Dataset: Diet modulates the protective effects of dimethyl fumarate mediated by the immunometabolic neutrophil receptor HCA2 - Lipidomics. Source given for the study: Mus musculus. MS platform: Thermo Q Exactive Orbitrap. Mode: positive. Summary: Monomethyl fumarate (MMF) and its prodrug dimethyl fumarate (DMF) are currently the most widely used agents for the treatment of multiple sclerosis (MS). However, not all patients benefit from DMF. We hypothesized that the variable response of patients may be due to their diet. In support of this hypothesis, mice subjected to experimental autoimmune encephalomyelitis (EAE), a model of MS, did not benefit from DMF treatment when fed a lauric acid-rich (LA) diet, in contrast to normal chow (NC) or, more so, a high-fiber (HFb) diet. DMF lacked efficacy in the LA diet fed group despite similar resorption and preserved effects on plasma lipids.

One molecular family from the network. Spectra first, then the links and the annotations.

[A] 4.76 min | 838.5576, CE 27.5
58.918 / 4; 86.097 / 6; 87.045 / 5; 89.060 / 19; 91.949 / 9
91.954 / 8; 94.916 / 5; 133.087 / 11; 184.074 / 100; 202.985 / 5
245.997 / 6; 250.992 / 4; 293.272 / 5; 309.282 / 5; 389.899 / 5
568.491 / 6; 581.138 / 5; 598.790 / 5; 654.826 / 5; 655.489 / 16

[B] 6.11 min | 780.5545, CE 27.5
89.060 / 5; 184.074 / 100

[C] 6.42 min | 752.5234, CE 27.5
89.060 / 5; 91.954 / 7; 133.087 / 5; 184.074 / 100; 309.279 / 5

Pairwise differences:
B - C: 28.031 (+C2H4)
A - B: 58.003 (+C2H2O2)

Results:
B: [M+H]+ of PC 36:5, C44H78NO8P (rule-based lipid annotation).
C: phosphatidylcholine; PC 34:5; C42H74NO8P; [M+H]+. Only the total of carbons and double bonds is known.
A: Assigned ions: 184.074 C5H15NO4P+, 86.097 C5H12N+. Ion formula C46H81NO10P+; adduct and structure open. Class: Glycerophospholipids. Confidence 0.95.
